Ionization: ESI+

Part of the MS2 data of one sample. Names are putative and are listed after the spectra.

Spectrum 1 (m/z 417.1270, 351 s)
(169.088 3)
(182.096 9) "C13H12N+"
(215.094 2)
(215.959 2)
(216.101 7) "C13H14NO2+"
(242.117 100) "C15H16NO2+ from *C1CCc2c(c3ccccc3n2CCC(=O)O)C1"
(357.106 2)
Spectrum 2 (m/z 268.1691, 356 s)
(57.070 3)
(105.033 3)
(106.065 6) "C7H8N+"
(134.060 32) "C8H8NO+"
(161.096 100) "C11H13O+"
(212.106 8) "C14H14NO+ (loss of C4H8)"
(268.169 19) "C18H22NO+ (precursor)"
Spectrum 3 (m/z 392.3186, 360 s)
(51.973 1)
(57.070 1) "C4H9+"
(71.085 1) "C5H11+"
(76.983 1)
(95.016 1) "C2H7O2S+"
(98.076 1)
(123.011 1) "C3H7O3S+"
(168.069 11) "C5H14NO3S+"
(265.798 1)
(270.315 1) "C18H40N+"
(392.319 100) "C21H46NO3S+ (precursor)"
Spectrum 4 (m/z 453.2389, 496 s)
(326.117 7)
(337.129 8)
(339.147 15) "C21H17N5+•"
(354.135 9) "C21H16N5O+ (loss of C6H13N)"
(396.206 100) "C26H26N3O+ (loss of CH3N3)"
(424.201 10)
Spectrum 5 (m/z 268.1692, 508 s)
(88.097 5)
(134.060 39) "C8H8NO+"
(161.096 57) "C11H13O+"
(189.074 5)
(202.239 5)
(212.107 7) "C14H14NO+ (loss of C4H8)"
(220.191 6)
(239.210 5)
(268.170 100) "C18H22NO+ (precursor)"

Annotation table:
1 (417.1270): Ramatroban, O=C(O)CCn1c2c(c3ccccc31)CC(NS(=O)(=O)c1ccc(F)cc1)CC2; C21H21FN2O4S, [M+H]+. No standard was run. Likely class: Indoles and derivatives.
Candidates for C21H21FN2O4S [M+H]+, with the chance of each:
- Ramatroban, O=C(O)CCn1c2c(c3ccccc31)CC(NS(=O)(=O)c1ccc(F)cc1)CC2: 91%
- none of these: 9%
2 (268.1691): Likely formula C18H21NO ([M+H]+, ion C18H22NO+). Likely class: Benzene and substituted derivatives.
Candidates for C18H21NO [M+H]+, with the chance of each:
- 4-tert-butyl-N-methyl-N-phenylbenzamide, CN(C(=O)c1ccc(C(C)(C)C)cc1)c1ccccc1: 49%
- 3-tert-butyl-N-methyl-N-phenylbenzamide, CN(C(=O)c1cccc(C(C)(C)C)c1)c1ccccc1: 7%
- none of these: 44%
3 (392.3186): The ion is C21H46NO3S+. Likely class: Organic sulfonic acids and derivatives.
Candidates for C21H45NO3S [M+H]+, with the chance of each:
- hexadecyl-dimethyl-(3-sulfopropyl)azanium, CCCCCCCCCCCCCCCC[N+](C)(C)CCCS(=O)(=O)[O-]: 30%
- none of these: 70%
4 (453.2389): Likely formula C27H28N6O ([M+H]+, ion C27H29N6O+). Likely class: Benzimidazoles.
Candidates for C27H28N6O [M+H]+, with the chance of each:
- Bisbenzimide, CCOc1ccc(-c2nc3cc(-c4nc5ccc(N6CCN(C)CC6)cc5[nH]4)ccc3[nH]2)cc1: 50%
- none of these: 50%
5 (268.1692): Likely formula C18H21NO ([M+H]+, ion C18H22NO+). Likely class: Benzene and substituted derivatives.
Candidates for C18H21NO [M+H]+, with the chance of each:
- 4-tert-butyl-N-methyl-N-phenylbenzamide, CN(C(=O)c1ccc(C(C)(C)C)cc1)c1ccccc1: 49%
- 3-tert-butyl-N-methyl-N-phenylbenzamide, CN(C(=O)c1cccc(C(C)(C)C)c1)c1ccccc1: 7%
- none of these: 44%
